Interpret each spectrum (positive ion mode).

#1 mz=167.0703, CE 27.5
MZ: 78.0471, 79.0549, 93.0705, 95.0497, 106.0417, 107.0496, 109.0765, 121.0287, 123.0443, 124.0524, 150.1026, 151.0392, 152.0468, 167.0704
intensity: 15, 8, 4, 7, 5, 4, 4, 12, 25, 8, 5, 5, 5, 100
ann: C6H6+•, C6H7+ (C3H4O3 lost), C7H9+ (C2H2O3 lost), C6H7O+ (C3H4O2 lost), C7H6O+•, C7H7O+ (C2H4O2 lost), -, C7H5O2+ (C2H6O lost), C7H7O2+ (C2H4O lost), C7H8O2+•, -, C8H7O3+ (CH4 lost), C8H8O3+•, C9H11O3+ precursor
The ion is C9H11O3+.
Structure candidates for C9H12O4 [M+H-H2O]+, most likely first: COc1cc(CO)cc(OC)c1O (29%) | none of these (71%)

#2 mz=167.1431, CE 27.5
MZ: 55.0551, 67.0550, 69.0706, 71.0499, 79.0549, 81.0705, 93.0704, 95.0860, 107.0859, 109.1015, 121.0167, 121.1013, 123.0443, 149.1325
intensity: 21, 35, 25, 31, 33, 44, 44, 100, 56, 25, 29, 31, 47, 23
ann: C4H7+ (C7H12O lost), C5H7+ (C6H12O lost), C5H9+ (C6H10O lost), C4H7O+ (C7H12 lost), C6H7+ (C5H12O lost), C6H9+ (C5H10O lost), C7H9+ (C4H10O lost), C7H11+ (C4H8O lost), C8H11+ (C3H8O lost), C8H13+ (C3H6O lost), -, C9H13+ (C2H6O lost), -, C11H17+ (H2O lost)
Likely formula C11H18O ([M+H]+, ion C11H19O+).
Structure candidates for C11H18O [M+H]+, most likely first: 2-(4-methylcyclohex-3-en-1-yl)but-3-en-2-ol, C=CC(C)(O)C1CC=C(C)CC1 (25%) | Nopol, CC1(C)C2CC=C(CCO)C1C2 (5%) | none of these (70%)

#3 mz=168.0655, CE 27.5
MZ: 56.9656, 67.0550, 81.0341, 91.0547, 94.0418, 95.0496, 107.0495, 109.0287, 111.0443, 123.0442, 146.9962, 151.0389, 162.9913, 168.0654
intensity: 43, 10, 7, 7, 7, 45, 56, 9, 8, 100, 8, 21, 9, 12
ann: -, C5H7+ (C3H3NO3 lost), C5H5O+ (C3H5NO2 lost), C7H7+ (CH3NO3 lost), -, C6H7O+ (C2H3NO2 lost), C7H7O+ (CH3NO2 lost), C6H5O2+ (C2H5NO lost), C6H7O2+ (C2H3NO lost), C7H7O2+ (CH3NO lost), -, C8H7O3+ (NH3 lost), -, C8H10NO3+ precursor
The ion is C8H10NO3+.

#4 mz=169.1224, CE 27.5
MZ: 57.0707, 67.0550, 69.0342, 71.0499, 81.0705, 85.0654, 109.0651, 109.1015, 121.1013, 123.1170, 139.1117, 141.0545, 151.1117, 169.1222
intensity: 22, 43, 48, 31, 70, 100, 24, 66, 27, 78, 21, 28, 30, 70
ann: C4H9+ (C6H8O2 lost), C5H7+ (C5H10O2 lost), C4H5O+ (C6H12O lost), C4H7O+ (C6H10O lost), C6H9+ (C4H8O2 lost), C5H9O+ (C5H8O lost), C7H9O+ (C3H8O lost), C8H13+ (C2H4O2 lost), C9H13+ (CH4O2 lost), C9H15+ (CH2O2 lost), C9H15O+ (CH2O lost), -, C10H15O+ (H2O lost), C10H17O2+ precursor
The ion is C10H17O2+.

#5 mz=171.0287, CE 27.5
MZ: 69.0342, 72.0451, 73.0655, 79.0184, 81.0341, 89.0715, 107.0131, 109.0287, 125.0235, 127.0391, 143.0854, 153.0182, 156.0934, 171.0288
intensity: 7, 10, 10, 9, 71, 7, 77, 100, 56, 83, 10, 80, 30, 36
ann: C4H5O+ (C3H2O4 lost), -, -, -, C5H5O+ (C2H2O4 lost), -, -, C6H5O2+ (CH2O3 lost), C6H5O3+ (CH2O2 lost), C6H7O3+ (CO2 lost), -, C7H5O4+ (H2O lost), -, C7H7O5+ precursor
Putatively Gallic acid (C7H6O5, [M+H]+): O=C(O)c1cc(O)c(O)c(O)c1. Belongs to Benzenoids > Benzene and substituted derivatives.

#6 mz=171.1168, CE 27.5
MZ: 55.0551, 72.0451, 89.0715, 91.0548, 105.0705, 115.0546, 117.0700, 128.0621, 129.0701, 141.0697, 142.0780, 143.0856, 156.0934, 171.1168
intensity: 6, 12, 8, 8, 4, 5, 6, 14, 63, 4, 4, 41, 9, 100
ann: C4H7+ (C9H8 lost), -, -, C7H7+ (C6H8 lost), C8H9+ (C5H6 lost), C9H7+ (C4H8 lost), C9H9+ (C4H6 lost), C10H8+•, C10H9+ (C3H6 lost), C11H9+ (C2H6 lost), -, C11H11+ (C2H4 lost), C12H12+•, C13H15+ precursor
The ion is C13H15+.

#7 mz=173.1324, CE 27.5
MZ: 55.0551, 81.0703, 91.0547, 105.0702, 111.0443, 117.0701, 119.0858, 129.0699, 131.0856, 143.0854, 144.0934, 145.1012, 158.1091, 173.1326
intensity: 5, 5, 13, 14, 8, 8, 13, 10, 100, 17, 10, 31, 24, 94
ann: C4H7+ (C9H10 lost), C6H9+ (C7H8 lost), C7H7+ (C6H10 lost), C8H9+ (C5H8 lost), -, C9H9+ (C4H8 lost), C9H11+ (C4H6 lost), C10H9+ (C3H8 lost), C10H11+ (C3H6 lost), C11H11+ (C2H6 lost), -, C11H13+ (C2H4 lost), C12H14+•, C13H17+ precursor
The ion is C13H17+.

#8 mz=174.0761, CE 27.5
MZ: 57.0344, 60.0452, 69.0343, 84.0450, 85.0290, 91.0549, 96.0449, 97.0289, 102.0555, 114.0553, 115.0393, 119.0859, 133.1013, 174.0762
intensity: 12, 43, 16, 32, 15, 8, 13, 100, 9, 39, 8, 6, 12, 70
ann: C3H5O+ (C4H7NO3 lost), C2H6NO+ (C5H6O3 lost), C4H5O+ (C3H7NO3 lost), C4H6NO+ (C3H6O3 lost), C4H5O2+ (C3H7NO2 lost), -, C5H6NO+ (C2H6O3 lost), C5H5O2+ (C2H7NO2 lost), C4H8NO2+ (C3H4O2 lost), C5H8NO2+ (C2H4O2 lost), C5H7O3+ (C2H5NO lost), -, -, C7H12NO4+ precursor
The ion is C7H12NO4+. Likely class: Organooxygen compounds.

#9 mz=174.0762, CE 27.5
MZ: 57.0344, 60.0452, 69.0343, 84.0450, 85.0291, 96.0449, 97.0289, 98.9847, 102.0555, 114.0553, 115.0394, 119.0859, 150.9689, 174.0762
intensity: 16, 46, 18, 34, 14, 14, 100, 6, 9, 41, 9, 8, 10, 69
ann: C3H5O+ (C4H7NO3 lost), C2H6NO+ (C5H6O3 lost), C4H5O+ (C3H7NO3 lost), C4H6NO+ (C3H6O3 lost), C4H5O2+ (C3H7NO2 lost), C5H6NO+ (C2H6O3 lost), C5H5O2+ (C2H7NO2 lost), -, C4H8NO2+ (C3H4O2 lost), C5H8NO2+ (C2H4O2 lost), C5H7O3+ (C2H5NO lost), -, -, C7H12NO4+ precursor
The ion is C7H12NO4+. Likely class: Organooxygen compounds.

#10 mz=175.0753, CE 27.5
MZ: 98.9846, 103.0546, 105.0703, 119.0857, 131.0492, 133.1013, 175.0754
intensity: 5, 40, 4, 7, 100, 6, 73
ann: -, C8H7+ (C3H4O2 lost), C8H9+ (C3H2O2 lost), C9H11+ (C2O2 lost), C9H7O+ (C2H4O lost), -, C11H11O2+ precursor
The ion is C11H11O2+.

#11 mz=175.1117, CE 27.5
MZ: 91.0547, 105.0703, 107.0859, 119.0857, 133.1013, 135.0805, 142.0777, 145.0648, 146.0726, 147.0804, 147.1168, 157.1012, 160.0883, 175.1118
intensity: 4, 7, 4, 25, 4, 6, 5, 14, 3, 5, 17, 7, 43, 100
ann: C7H7+ (C5H8O lost), C8H9+ (C4H6O lost), C8H11+ (C4H4O lost), C9H11+ (C3H4O lost), C10H13+ (C2H2O lost), C9H11O+ (C3H4 lost), C11H10+•, C10H9O+ (C2H6 lost), -, C10H11O+ (C2H4 lost), C11H15+ (CO lost), C12H13+ (H2O lost), C11H12O+•, C12H15O+ precursor
The ion is C12H15O+.

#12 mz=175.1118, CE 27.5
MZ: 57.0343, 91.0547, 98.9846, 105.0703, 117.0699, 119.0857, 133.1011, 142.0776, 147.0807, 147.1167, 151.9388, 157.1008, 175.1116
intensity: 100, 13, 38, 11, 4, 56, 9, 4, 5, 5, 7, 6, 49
ann: C3H5O+ (C9H10 lost), C7H7+ (C5H8O lost), -, C8H9+ (C4H6O lost), C9H9+ (C3H6O lost), C9H11+ (C3H4O lost), C10H13+ (C2H2O lost), -, C10H11O+ (C2H4 lost), C11H15+ (CO lost), -, C12H13+ (H2O lost), C12H15O+ precursor
The ion is C12H15O+.

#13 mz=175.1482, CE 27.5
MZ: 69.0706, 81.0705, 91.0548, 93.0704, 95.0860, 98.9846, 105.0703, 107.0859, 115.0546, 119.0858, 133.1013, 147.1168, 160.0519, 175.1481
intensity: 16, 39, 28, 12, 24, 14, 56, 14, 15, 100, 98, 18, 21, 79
ann: C5H9+ (C8H10 lost), C6H9+ (C7H10 lost), C7H7+ (C6H12 lost), C7H9+ (C6H10 lost), C7H11+ (C6H8 lost), -, C8H9+ (C5H10 lost), C8H11+ (C5H8 lost), -, C9H11+ (C4H8 lost), C10H13+ (C3H6 lost), C11H15+ (C2H4 lost), -, C13H19+ precursor
The ion is C13H19+.
Structure candidates for C13H20O [M+H-H2O]+, most likely first: 2,5,5-trimethyl-1,3,6,7-tetrahydronaphthalen-2-ol, CC1(O)CC=C2C(=CCCC2(C)C)C1 (12%) | CC1=CC2=CC(O)CC(C)(C)C2CC1 (in silico) (3%) | none of these (85%)

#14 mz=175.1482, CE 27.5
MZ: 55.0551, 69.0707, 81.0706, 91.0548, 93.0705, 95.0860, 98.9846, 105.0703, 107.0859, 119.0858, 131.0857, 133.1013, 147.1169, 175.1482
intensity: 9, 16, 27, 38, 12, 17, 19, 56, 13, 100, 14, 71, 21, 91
ann: C4H7+ (C9H12 lost), C5H9+ (C8H10 lost), C6H9+ (C7H10 lost), C7H7+ (C6H12 lost), C7H9+ (C6H10 lost), C7H11+ (C6H8 lost), -, C8H9+ (C5H10 lost), C8H11+ (C5H8 lost), C9H11+ (C4H8 lost), C10H11+ (C3H8 lost), C10H13+ (C3H6 lost), C11H15+ (C2H4 lost), C13H19+ precursor
The ion is C13H19+.
Structure candidates for C13H20O [M+H-H2O]+, most likely first: 2,5,5-trimethyl-1,3,6,7-tetrahydronaphthalen-2-ol, CC1(O)CC=C2C(=CCCC2(C)C)C1 (12%) | CC1=CC2=CC(O)CC(C)(C)C2CC1 (in silico) (3%) | none of these (85%)

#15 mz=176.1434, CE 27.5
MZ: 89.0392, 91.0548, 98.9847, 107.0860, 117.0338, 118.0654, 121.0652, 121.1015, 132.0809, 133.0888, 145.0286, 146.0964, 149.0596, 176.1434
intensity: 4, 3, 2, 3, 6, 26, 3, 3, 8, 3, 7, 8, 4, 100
ann: C7H5+ (C5H13N lost), C7H7+ (C5H11N lost), -, C8H11+ (C4H7N lost), -, C8H8N+ (C4H10 lost), -, C9H13+ (C3H5N lost), C9H10N+ (C3H8 lost), -, -, C10H12N+ (C2H6 lost), -, C12H18N+ precursor
The ion is C12H18N+.

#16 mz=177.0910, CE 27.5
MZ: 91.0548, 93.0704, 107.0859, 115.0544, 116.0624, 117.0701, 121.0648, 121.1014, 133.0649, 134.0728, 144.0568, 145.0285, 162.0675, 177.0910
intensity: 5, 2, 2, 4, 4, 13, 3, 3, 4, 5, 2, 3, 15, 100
ann: C7H7+ (C4H6O2 lost), C7H9+ (C4H4O2 lost), C8H11+ (C3H2O2 lost), C9H7+ (C2H6O2 lost), C9H8+•, C9H9+ (C2H4O2 lost), C8H9O+ (C3H4O lost), C9H13+ (C2O2 lost), C9H9O+ (C2H4O lost), C9H10O+•, C10H8O+•, -, C10H10O2+•, C11H13O2+ precursor
The ion is C11H13O2+.

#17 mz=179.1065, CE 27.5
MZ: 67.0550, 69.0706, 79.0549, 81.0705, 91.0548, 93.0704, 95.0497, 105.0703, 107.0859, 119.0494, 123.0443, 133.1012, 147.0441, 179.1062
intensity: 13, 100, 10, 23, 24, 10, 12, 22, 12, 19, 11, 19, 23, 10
ann: C5H7+ (C6H8O2 lost), C5H9+ (C6H6O2 lost), C6H7+ (C5H8O2 lost), C6H9+ (C5H6O2 lost), C7H7+ (C4H8O2 lost), C7H9+ (C4H6O2 lost), C6H7O+ (C5H8O lost), C8H9+ (C3H6O2 lost), C8H11+ (C3H4O2 lost), C8H7O+ (C3H8O lost), C7H7O2+ (C4H8 lost), C10H13+ (CH2O2 lost), -, C11H15O2+ precursor
The ion is C11H15O2+.

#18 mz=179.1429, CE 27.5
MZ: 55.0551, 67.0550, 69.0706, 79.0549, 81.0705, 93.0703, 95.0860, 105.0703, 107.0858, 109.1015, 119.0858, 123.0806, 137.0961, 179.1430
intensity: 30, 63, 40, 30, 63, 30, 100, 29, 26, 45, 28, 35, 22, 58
ann: C4H7+ (C8H12O lost), C5H7+ (C7H12O lost), C5H9+ (C7H10O lost), C6H7+ (C6H12O lost), C6H9+ (C6H10O lost), C7H9+ (C5H10O lost), C7H11+ (C5H8O lost), C8H9+ (C4H10O lost), C8H11+ (C4H8O lost), C8H13+ (C4H6O lost), C9H11+ (C3H8O lost), C8H11O+ (C4H8 lost), C9H13O+ (C3H6 lost), C12H19O+ precursor
The ion is C12H19O+.

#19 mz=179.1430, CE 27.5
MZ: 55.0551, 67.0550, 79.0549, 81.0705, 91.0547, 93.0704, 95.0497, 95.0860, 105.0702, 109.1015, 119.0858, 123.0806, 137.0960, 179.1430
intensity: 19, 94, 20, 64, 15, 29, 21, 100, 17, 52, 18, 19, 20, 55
ann: C4H7+ (C8H12O lost), C5H7+ (C7H12O lost), C6H7+ (C6H12O lost), C6H9+ (C6H10O lost), C7H7+ (C5H12O lost), C7H9+ (C5H10O lost), C6H7O+ (C6H12 lost), C7H11+ (C5H8O lost), C8H9+ (C4H10O lost), C8H13+ (C4H6O lost), C9H11+ (C3H8O lost), C8H11O+ (C4H8 lost), C9H13O+ (C3H6 lost), C12H19O+ precursor
The ion is C12H19O+.

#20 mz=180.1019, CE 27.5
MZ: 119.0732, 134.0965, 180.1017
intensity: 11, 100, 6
ann: C8H9N+•, C9H12N+ (CH2O2 lost), C10H14NO2+ precursor
Likely formula C10H13NO2 ([M+H]+, ion C10H14NO2+).
Structure candidates for C10H13NO2 [M+H]+, most likely first: N-Methylphenylalanine, CNC(Cc1ccccc1)C(=O)O (45%) | none of these (55%)

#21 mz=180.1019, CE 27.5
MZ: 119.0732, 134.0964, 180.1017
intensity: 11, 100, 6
ann: C8H9N+•, C9H12N+ (CH2O2 lost), C10H14NO2+ precursor
Likely formula C10H13NO2 ([M+H]+, ion C10H14NO2+).
Structure candidates for C10H13NO2 [M+H]+, most likely first: N-Methylphenylalanine, CNC(Cc1ccccc1)C(=O)O (45%) | none of these (55%)

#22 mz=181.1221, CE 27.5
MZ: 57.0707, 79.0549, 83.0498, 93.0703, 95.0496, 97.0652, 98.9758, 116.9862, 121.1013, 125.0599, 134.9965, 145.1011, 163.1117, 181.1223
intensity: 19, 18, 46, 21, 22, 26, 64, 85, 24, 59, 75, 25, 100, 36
ann: C4H9+ (C7H8O2 lost), C6H7+ (C5H10O2 lost), C5H7O+ (C6H10O lost), C7H9+ (C4H8O2 lost), C6H7O+ (C5H10O lost), C6H9O+ (C5H8O lost), -, -, C9H13+ (C2H4O2 lost), C7H9O2+ (C4H8 lost), -, C11H13+ (2 H2O lost), C11H15O+ (H2O lost), C11H17O2+ precursor
Likely formula C11H16O2 ([M+H]+, ion C11H17O2+).

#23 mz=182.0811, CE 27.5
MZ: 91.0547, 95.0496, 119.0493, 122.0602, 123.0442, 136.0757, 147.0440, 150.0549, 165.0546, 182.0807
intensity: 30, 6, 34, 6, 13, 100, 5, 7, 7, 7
ann: C7H7+ (C2H5NO3 lost), C6H7O+ (C3H5NO2 lost), C8H7O+ (CH5NO2 lost), -, C7H7O2+ (C2H5NO lost), C8H10NO+ (CH2O2 lost), C9H7O2+ (H2O + NH3 lost), -, C9H9O3+ (NH3 lost), C9H12NO3+ precursor
C9H11NO3, seen as [M+H]+. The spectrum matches Tyrosine, NC(Cc1ccc(O)cc1)C(=O)O (MSI level 2). The isomer 3-Hydroxyphenylalanine (NC(Cc1cccc(O)c1)C(=O)O) fits about as well. Belongs to Organic acids and derivatives > Carboxylic acids and derivatives.

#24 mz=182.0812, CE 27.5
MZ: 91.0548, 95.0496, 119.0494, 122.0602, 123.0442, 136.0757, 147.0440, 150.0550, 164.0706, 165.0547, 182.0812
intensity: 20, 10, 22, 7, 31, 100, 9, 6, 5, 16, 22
ann: C7H7+ (C2H5NO3 lost), C6H7O+ (C3H5NO2 lost), C8H7O+ (CH5NO2 lost), -, C7H7O2+ (C2H5NO lost), C8H10NO+ (CH2O2 lost), C9H7O2+ (H2O + NH3 lost), -, -, C9H9O3+ (NH3 lost), C9H12NO3+ precursor
Putatively Tyrosine (C9H11NO3, [M+H]+): NC(Cc1ccc(O)cc1)C(=O)O. Class: Carboxylic acids and derivatives.

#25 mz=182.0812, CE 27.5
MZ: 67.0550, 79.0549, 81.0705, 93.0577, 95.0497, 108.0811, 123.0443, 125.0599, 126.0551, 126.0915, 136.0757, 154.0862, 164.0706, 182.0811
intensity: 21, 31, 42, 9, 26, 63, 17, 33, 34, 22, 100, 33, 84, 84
ann: C5H7+ (C4H5NO3 lost), C6H7+ (C3H5NO3 lost), C6H9+ (C3H3NO3 lost), -, C6H7O+ (C3H5NO2 lost), C7H10N+ (C2H2O3 lost), C7H7O2+ (C2H5NO lost), C7H9O2+ (C2H3NO lost), C6H8NO2+ (C3H4O lost), C7H12NO+ (C2O2 lost), C8H10NO+ (CH2O2 lost), C8H12NO2+ (CO lost), C9H10NO2+ (H2O lost), C9H12NO3+ precursor
Likely formula C9H11NO3 ([M+H]+, ion C9H12NO3+).

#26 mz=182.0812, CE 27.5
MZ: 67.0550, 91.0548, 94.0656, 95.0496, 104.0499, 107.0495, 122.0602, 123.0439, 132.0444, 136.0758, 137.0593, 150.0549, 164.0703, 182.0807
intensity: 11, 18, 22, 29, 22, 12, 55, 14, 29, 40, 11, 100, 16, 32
ann: C5H7+ (C4H5NO3 lost), C7H7+ (C2H5NO3 lost), C6H8N+ (C3H4O3 lost), C6H7O+ (C3H5NO2 lost), C7H6N+ (C2H6O3 lost), C7H7O+ (C2H5NO2 lost), C7H8NO+ (C2H4O2 lost), C7H7O2+ (C2H5NO lost), C8H6NO+ (CH6O2 lost), C8H10NO+ (CH2O2 lost), C8H9O2+ (CH3NO lost), C8H8NO2+ (CH4O lost), C9H10NO2+ (H2O lost), C9H12NO3+ precursor
Likely formula C9H11NO3 ([M+H]+, ion C9H12NO3+).

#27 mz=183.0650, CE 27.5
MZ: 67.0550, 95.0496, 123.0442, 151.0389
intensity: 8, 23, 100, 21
ann: C5H7+ (C4H4O4 lost), C6H7O+ (C3H4O3 lost), C7H7O2+ (C2H4O2 lost), -
Formula C9H10O4, ion [M+H]+. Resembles Syringaldehyde (COc1cc(C=O)cc(OC)c1O) but not peak for peak; possibly an isomer. Class: Benzenoids / Phenols.

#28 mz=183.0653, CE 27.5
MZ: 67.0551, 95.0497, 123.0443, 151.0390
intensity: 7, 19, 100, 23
ann: C5H7+ (C4H4O4 lost), C6H7O+ (C3H4O3 lost), C7H7O2+ (C2H4O2 lost), -
Formula C9H10O4, ion [M+H]+. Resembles Syringaldehyde (COc1cc(C=O)cc(OC)c1O) but not peak for peak; possibly an isomer. Belongs to Benzenoids > Phenols.

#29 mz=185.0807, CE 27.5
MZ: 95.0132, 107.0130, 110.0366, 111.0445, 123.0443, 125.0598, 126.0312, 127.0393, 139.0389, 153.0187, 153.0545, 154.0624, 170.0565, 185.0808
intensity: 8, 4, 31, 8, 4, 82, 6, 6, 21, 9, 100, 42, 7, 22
ann: C5H3O2+ (C4H10O2 lost), -, C6H6O2+•, C6H7O2+ (C3H6O2 lost), C7H7O2+ (C2H6O2 lost), C7H9O2+ (C2H4O2 lost), -, C6H7O3+ (C3H6O lost), C7H7O3+ (C2H6O lost), -, C8H9O3+ (CH4O lost), C8H10O3+•, -, C9H13O4+ precursor
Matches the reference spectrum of 3,4,5-Trimethoxyphenol. Formula C9H12O4, ion [M+H]+, structure COc1cc(O)cc(OC)c1OC. Class: Benzenoids / Phenols.

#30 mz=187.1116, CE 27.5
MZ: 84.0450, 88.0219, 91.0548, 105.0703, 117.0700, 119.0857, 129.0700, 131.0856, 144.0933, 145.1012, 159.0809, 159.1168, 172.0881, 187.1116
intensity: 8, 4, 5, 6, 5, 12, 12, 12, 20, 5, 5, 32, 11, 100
ann: -, -, C7H7+ (C6H8O lost), C8H9+ (C5H6O lost), C9H9+ (C4H6O lost), C9H11+ (C4H4O lost), C10H9+ (C3H6O lost), C10H11+ (C3H4O lost), C11H12+•, C11H13+ (C2H2O lost), C11H11O+ (C2H4 lost), C12H15+ (CO lost), C12H12O+•, C13H15O+ precursor
The ion is C13H15O+.

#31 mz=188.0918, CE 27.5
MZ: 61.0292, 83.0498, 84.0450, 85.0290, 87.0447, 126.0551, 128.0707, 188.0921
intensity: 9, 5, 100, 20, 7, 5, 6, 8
ann: C2H5O2+ (C6H9NO2 lost), C5H7O+ (C3H7NO3 lost), C4H6NO+ (C4H8O3 lost), C4H5O2+ (C4H9NO2 lost), C4H7O2+ (C4H7NO2 lost), C6H8NO2+ (C2H6O2 lost), C6H10NO2+ (C2H4O2 lost), C8H14NO4+ precursor
The ion is C8H14NO4+. Likely class: Organooxygen compounds.

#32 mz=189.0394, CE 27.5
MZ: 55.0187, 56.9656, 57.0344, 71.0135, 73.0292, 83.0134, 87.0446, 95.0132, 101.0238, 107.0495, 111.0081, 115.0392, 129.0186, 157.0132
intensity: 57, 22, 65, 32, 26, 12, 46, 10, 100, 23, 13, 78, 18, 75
ann: C3H3O+ (C4H6O5 lost), -, C3H5O+ (C4H4O5 lost), C3H3O2+ (C4H6O4 lost), C3H5O2+ (C4H4O4 lost), C4H3O2+ (C3H6O4 lost), C4H7O2+ (C3H2O4 lost), C5H3O2+ (C2H6O4 lost), C4H5O3+ (C3H4O3 lost), -, C5H3O3+ (C2H6O3 lost), C5H7O3+ (C2H2O3 lost), C5H5O4+ (C2H4O2 lost), C6H5O5+ (CH4O lost)
The ion is C7H9O6+.

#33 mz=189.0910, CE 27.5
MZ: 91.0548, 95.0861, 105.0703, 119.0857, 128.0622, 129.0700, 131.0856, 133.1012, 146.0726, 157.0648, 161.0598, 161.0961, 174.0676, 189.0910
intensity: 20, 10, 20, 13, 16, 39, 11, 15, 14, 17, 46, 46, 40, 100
ann: C7H7+ (C5H6O2 lost), -, C8H9+ (C4H4O2 lost), C9H11+ (C3H2O2 lost), C10H8+•, C10H9+ (C2H4O2 lost), C10H11+ (C2H2O2 lost), C10H13+ (C2O2 lost), C10H10O+•, C11H9O+ (CH4O lost), C10H9O2+ (C2H4 lost), C11H13O+ (CO lost), C11H10O2+•, C12H13O2+ precursor
The ion is C12H13O2+.

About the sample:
Species named by the depositors: Cheniella glauca
Instrument: Q Exactive
Project: Reference metabolome of Cheniella glauca, several tissues, redundant spectra removed
